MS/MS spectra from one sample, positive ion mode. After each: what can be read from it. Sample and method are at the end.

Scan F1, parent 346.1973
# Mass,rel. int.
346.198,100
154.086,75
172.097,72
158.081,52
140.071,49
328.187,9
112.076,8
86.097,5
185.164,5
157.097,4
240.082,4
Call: The ion is C15H28N3O6+. RT 250 s.
Peak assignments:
  86.097 C5H12N+
  112.076 C6H10NO+
  140.071 C7H10NO2+
  154.086 C8H12NO2+
  157.097 C7H13N2O2+
  158.081 C7H12NO3+
  172.097 C8H14NO3+
  185.164 C10H21N2O+
  328.187 C15H26N3O5+
  346.198 precursor

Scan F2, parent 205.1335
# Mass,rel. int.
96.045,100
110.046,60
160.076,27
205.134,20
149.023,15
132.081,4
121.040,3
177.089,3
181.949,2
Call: C12H17N2O+; most likely C12H16N2O as [M+H]+. No structure assigned. RT 220 s.
Peak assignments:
  96.045 C5H6NO+
  160.076 C10H10NO+
  205.134 precursor

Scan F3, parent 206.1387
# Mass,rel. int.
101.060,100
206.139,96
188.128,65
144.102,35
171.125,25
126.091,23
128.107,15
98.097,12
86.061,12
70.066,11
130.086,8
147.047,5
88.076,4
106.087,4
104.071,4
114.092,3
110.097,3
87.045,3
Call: C9H20NO4+; most likely C9H19NO4 as [M+H]+. No structure assigned. RT 106 s.
Peak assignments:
  70.066 C4H8N+
  86.061 C4H8NO+
  98.097 C6H12N+
  101.060 C5H9O2+
  126.091 C7H12NO+
  128.107 C7H14NO+
  130.086 C6H12NO2+
  144.102 C7H14NO2+
  188.128 C9H18NO3+
  206.139 precursor

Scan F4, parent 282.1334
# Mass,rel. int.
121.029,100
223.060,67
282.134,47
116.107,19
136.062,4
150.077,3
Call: Tentative composition C14H20NO5+. RT 308 s.
Peak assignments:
  116.107 C6H14NO+
  121.029 C7H5O2+
  223.060 C11H11O5+
  282.134 precursor

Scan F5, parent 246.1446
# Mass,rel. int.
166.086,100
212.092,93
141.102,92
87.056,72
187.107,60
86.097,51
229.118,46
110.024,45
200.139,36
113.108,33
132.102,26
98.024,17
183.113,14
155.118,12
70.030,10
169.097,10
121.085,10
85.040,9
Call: C10H20N3O4+; most likely C10H19N3O4 as [M+H]+. No structure assigned. Class: Carboxylic acids and derivatives. RT 196 s.
Structure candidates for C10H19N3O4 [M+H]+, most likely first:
  Asparaginyl-Isoleucine, CCC(C)C(NC(=O)C(N)CC(N)=O)C(=O)O, p=18%
  Asn-Leu, CC(C)CC(NC(=O)C(N)CC(N)=O)C(=O)O, p=4%
  other, p=78%
Peak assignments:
  70.030 C3H4NO+
  85.040 C3H5N2O+
  86.097 C5H12N+
  87.056 C3H7N2O+
  98.024 C4H4NO2+
  110.024 C5H4NO2+
  113.108 C6H13N2+
  132.102 C6H14NO2+
  141.102 C7H13N2O+
  155.118 C8H15N2O+
  166.086 C9H12NO2+
  169.097 C8H13N2O2+
  183.113 C9H15N2O2+
  187.107 C8H15N2O3+
  229.118 C10H17N2O4+

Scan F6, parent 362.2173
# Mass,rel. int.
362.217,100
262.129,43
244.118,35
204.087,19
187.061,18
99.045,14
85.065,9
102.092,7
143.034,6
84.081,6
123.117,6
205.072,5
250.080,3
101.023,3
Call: Tentative composition C17H32NO7+. RT 326 s.
Peak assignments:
  84.081 C5H10N+
  85.065 C5H9O+
  99.045 C5H7O2+
  101.023 C4H5O3+
  102.092 C5H12NO+
  123.117 C9H15+
  143.034 C6H7O4+
  187.061 C8H11O5+
  204.087 C8H14NO5+
  205.072 C8H13O6+
  244.118 C11H18NO5+
  262.129 C11H20NO6+
  362.217 precursor

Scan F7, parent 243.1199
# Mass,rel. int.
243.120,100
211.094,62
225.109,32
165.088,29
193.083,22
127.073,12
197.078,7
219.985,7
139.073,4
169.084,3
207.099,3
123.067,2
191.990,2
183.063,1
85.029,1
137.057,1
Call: C8H15N6O3+ fits the precursor and fragments; [M+H]+ of C8H14N6O3. Structure not assigned. RT 73 s.
Peak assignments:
  165.088 C6H9N6+
  193.083 C7H9N6O+
  197.078 C6H9N6O2+
  207.099 C8H11N6O+
  211.094 C7H11N6O2+
  225.109 C8H13N6O2+
  243.120 precursor

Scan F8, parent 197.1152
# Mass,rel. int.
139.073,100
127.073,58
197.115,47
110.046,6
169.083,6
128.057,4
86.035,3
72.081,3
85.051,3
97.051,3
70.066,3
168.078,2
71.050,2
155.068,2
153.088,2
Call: C7H13N6O+; most likely C7H12N6O as [M+H]+. No structure assigned. RT 120 s.
Structure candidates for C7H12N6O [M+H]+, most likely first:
  CC(=O)CCNc1nc(N)nc(N)n1 (in silico), p=19%
  2-N-(prop-2-enoxymethyl)-1,3,5-triazine-2,4,6-triamine, C=CCOCNc1nc(N)nc(N)n1, p=14%
  other, p=67%

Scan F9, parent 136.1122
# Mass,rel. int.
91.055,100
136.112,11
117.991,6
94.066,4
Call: The ion is C9H14N+. Class: Benzene and substituted derivatives. RT 193 s.
Peak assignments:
  91.055 C7H7+
  94.066 C6H8N+
  136.112 precursor

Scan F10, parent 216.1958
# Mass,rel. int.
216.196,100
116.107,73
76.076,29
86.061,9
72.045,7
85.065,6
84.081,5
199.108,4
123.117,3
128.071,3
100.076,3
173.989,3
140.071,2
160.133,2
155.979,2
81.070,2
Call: The ion is C12H26NO2+. RT 147 s.
Peak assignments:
  72.045 C3H6NO+
  76.076 C3H10NO+
  84.081 C5H10N+
  85.065 C5H9O+
  86.061 C4H8NO+
  116.107 C6H14NO+
  123.117 C9H15+
  216.196 precursor

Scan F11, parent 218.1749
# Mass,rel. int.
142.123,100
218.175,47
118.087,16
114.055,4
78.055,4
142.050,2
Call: The ion is C11H24NO3+. RT 223 s.
Peak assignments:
  118.087 C5H12NO2+
  142.123 C8H16NO+
  218.175 precursor

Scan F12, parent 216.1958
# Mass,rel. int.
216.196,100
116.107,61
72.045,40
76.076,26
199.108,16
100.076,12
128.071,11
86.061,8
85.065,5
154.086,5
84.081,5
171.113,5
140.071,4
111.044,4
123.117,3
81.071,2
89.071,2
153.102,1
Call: C12H26NO2+; most likely C12H25NO2 as [M+H]+. No structure assigned. RT 171 s.
Peak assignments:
  72.045 C3H6NO+
  76.076 C3H10NO+
  84.081 C5H10N+
  85.065 C5H9O+
  86.061 C4H8NO+
  100.076 C5H10NO+
  116.107 C6H14NO+
  123.117 C9H15+
  216.196 precursor

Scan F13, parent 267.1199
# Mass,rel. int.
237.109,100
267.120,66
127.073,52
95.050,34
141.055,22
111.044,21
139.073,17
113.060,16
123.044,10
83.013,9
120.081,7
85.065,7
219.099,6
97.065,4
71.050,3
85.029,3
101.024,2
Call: Tentative composition C10H15N6O3+. Another ion of the same compound would help confirm this. RT 172 s.
Peak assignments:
  83.013 C4H3O2+
  85.065 C5H9O+
  95.050 C6H7O+
  97.065 C6H9O+
  111.044 C6H7O2+
  113.060 C6H9O2+
  219.099 C9H11N6O+
  237.109 C9H13N6O2+
  267.120 precursor

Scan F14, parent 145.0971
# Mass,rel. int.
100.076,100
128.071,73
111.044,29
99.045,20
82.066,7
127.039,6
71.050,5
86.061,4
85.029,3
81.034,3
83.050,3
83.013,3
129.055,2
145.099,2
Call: The ion is C6H13N2O2+. Class: Fatty Acyls. RT 114 s.
Peak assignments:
  71.050 C4H7O+
  82.066 C5H8N+
  99.045 C5H7O2+
  100.076 C5H10NO+
  128.071 C6H10NO2+

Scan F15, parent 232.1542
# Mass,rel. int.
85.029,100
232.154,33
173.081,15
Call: Level 3: CAR 4:0 | C11H21NO4 | [M+H]+. Branching and the place of the chain on the backbone are not determined. RT 221 s.
Peak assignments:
  85.029 C4H5O2+
  173.081 C8H13O4+
  232.154 precursor

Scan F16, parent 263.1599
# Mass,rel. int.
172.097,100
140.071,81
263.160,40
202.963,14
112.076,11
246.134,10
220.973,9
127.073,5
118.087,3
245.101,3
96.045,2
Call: C11H23N2O5+; most likely C11H22N2O5 as [M+H]+. No structure assigned. RT 118 s.
Peak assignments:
  112.076 C6H10NO+
  140.071 C7H10NO2+
  172.097 C8H14NO3+
  246.134 C11H20NO5+
  263.160 precursor

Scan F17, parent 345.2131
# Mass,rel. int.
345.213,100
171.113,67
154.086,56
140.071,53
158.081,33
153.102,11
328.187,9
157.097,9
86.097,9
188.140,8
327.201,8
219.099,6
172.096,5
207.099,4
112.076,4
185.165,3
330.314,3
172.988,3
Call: C15H29N4O5+; most likely C15H28N4O5 as [M+H]+. No structure assigned. RT 140 s.
Peak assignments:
  86.097 C5H12N+
  112.076 C6H10NO+
  140.071 C7H10NO2+
  153.102 C8H13N2O+
  154.086 C8H12NO2+
  157.097 C7H13N2O2+
  158.081 C7H12NO3+
  171.113 C8H15N2O2+
  172.096 C8H14NO3+
  185.165 C10H21N2O+
  188.140 C8H18N3O2+
  207.099 C7H15N2O5+
  328.187 C15H26N3O5+
  345.213 precursor

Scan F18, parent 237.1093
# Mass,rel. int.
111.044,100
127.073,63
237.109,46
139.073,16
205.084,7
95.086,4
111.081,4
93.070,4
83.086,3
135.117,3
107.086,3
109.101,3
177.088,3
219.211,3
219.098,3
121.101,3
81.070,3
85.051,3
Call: The ion is C11H18NaO4+. Another ion of the same compound would help confirm this. RT 218 s.
Peak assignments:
  95.086 C7H11+
  111.044 C6H7O2+
  111.081 C7H11O+
  127.073 C5H12NaO2+
  139.073 C6H12NaO2+
  205.084 C10H14NaO3+
  237.109 precursor

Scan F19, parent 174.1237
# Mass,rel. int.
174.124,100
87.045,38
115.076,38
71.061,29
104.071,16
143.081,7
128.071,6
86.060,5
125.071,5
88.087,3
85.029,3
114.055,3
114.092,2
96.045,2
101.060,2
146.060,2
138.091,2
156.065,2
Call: C7H16N3O2+; most likely C7H15N3O2 as [M+H]+. No structure assigned. RT 117 s.
Structure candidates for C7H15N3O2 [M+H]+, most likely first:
  CN=C(NC)NCCCC(=O)O (in silico), p=16%
  other, p=84%
Peak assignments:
  71.061 C3H7N2+
  85.029 C4H5O2+
  86.060 C4H8NO+
  87.045 C4H7O2+
  88.087 C3H10N3+
  96.045 C5H6NO+
  101.060 C5H9O2+
  104.071 C4H10NO2+
  114.055 C5H8NO2+
  114.092 C6H12NO+
  115.076 C6H11O2+
  125.071 C6H9N2O+
  128.071 C6H10NO2+
  143.081 C6H11N2O2+
  174.124 precursor

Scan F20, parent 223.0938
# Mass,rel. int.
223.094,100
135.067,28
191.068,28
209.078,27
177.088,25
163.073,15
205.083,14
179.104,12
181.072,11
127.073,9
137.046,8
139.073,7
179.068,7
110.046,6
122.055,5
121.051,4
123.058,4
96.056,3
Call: C8H11N6O2+; most likely C8H10N6O2 as [M+H]+. No structure assigned. RT 175 s.
Peak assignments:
  96.056 C4H6N3+
  121.051 C5H5N4+
  135.067 C6H7N4+
  137.046 C5H5N4O+
  163.073 C6H7N6+
  177.088 C7H9N6+
  179.068 C6H7N6O+
  179.104 C7H11N6+
  181.072 C7H9N4O2+
  191.068 C7H7N6O+
  205.083 C8H9N6O+
  209.078 C7H9N6O2+
  223.094 precursor

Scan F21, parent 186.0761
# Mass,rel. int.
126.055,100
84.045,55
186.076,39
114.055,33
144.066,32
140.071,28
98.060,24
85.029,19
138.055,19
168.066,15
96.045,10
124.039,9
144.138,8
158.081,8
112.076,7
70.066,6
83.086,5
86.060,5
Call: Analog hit: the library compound | CC(=O)OCC(NC(C)C(=O)O)C(=O)O | [M+H]+ | delta -34.0055 | -H2O2. That gives C8H11NO4 ([M+H]+). The scaffold is a hypothesis. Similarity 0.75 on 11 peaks. RT 231 s.
Peak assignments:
  70.066 C4H8N+
  84.045 C4H6NO+
  86.060 C4H8NO+
  98.060 C5H8NO+
  114.055 C5H8NO2+
  126.055 C6H8NO2+
  140.071 C7H10NO2+
  144.066 C6H10NO3+
  168.066 C8H10NO3+
  186.076 precursor

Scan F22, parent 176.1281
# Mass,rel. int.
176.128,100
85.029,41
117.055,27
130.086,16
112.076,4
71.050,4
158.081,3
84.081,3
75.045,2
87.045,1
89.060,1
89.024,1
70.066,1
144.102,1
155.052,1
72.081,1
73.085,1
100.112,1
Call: The ion is C8H18NO3+. RT 74 s.
Structure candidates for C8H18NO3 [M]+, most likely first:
  [(2R)-2-hydroxy-4-methoxy-4-oxobutyl]-trimethylazanium, COC(=O)CC(O)C[N+](C)(C)C, p=10%
  (3-carboxy-2-methoxypropyl)-trimethylazanium, COC(CC(=O)O)C[N+](C)(C)C, p=3%
  other, p=87%
Peak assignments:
  71.050 C4H7O+
  75.045 C3H7O2+
  84.081 C5H10N+
  85.029 C4H5O2+
  112.076 C6H10NO+
  117.055 C5H9O3+
  130.086 C6H12NO2+
  176.128 precursor

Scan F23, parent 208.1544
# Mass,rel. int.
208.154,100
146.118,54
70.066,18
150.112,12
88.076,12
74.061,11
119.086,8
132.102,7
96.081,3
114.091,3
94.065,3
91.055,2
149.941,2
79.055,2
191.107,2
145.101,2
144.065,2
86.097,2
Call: The ion is C9H22NO4+. RT 97 s.
Structure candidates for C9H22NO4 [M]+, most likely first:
  tris(2-hydroxyethyl)-(2-hydroxypropyl)azanium, CC(O)C[N+](CCO)(CCO)CCO, p=19%
  other, p=81%
Peak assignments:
  70.066 C4H8N+
  74.061 C3H8NO+
  88.076 C4H10NO+
  91.055 C7H7+
  94.065 C6H8N+
  96.081 C6H10N+
  114.091 C6H12NO+
  119.086 C9H11+
  132.102 C6H14NO2+
  146.118 C7H16NO2+
  150.112 C6H16NO3+
  208.154 precursor

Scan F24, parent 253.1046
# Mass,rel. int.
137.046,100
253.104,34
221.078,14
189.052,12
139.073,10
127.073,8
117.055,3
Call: Tentative composition C9H13N6O3+. RT 237 s.
Peak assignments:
  137.046 C5H5N4O+
  189.052 C7H5N6O+
  221.078 C8H9N6O2+
  253.104 precursor

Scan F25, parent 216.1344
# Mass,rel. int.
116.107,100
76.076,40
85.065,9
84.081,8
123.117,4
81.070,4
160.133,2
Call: The ion is C9H18N3O3+. RT 159 s.
Peak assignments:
  76.076 C3H10NO+
  84.081 C5H10N+
  85.065 C5H9O+
  116.107 C6H14NO+

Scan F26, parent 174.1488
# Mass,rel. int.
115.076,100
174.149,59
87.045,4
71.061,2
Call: The ion is C9H20NO2+. RT 107 s.
Structure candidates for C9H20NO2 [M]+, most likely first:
  [(2R)-2-hydroxy-4-oxohexyl]-trimethylazanium, CCC(=O)CC(O)C[N+](C)(C)C, p=17%
  Butyrylcholine, CCCC(=O)OCC[N+](C)(C)C, p=5%
  other, p=78%
Peak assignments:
  87.045 C4H7O2+
  115.076 C6H11O2+
  174.149 precursor

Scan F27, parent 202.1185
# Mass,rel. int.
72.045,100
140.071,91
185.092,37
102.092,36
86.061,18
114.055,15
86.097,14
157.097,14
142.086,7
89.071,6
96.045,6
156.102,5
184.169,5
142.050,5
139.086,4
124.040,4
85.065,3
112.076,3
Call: Tentative composition C8H16N3O3+. RT 118 s.
Peak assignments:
  72.045 C3H6NO+
  86.061 C4H8NO+
  86.097 C5H12N+
  89.071 C3H9N2O+
  96.045 C5H6NO+
  102.092 C5H12NO+
  114.055 C5H8NO2+
  140.071 C7H10NO2+
  142.050 C6H8NO3+
  142.086 C7H12NO2+
  157.097 C7H13N2O2+
  185.092 C8H13N2O3+

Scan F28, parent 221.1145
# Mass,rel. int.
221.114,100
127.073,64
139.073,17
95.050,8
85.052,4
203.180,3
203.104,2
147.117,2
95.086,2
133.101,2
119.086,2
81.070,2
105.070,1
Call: C9H13N6O+; most likely C9H12N6O as [M+H]+. No structure assigned. Class: Triazines. RT 210 s.

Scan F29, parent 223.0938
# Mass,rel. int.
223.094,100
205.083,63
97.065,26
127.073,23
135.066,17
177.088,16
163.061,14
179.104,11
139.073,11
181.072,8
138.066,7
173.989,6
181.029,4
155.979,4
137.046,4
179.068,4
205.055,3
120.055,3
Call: Tentative composition C8H11N6O2+. RT 151 s.
Peak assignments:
  120.055 C6H6N3+
  135.066 C6H7N4+
  137.046 C5H5N4O+
  138.066 C6H8N3O+
  163.061 C7H7N4O+
  177.088 C7H9N6+
  179.068 C6H7N6O+
  179.104 C7H11N6+
  181.072 C7H9N4O2+
  205.083 C8H9N6O+
  223.094 precursor

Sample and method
Species named by the depositors: Streptomyces
MS platform: Q Exactive
Run details: extract: methanol
Study: Comparative genomics metabolomics analysis of Streptomyces species
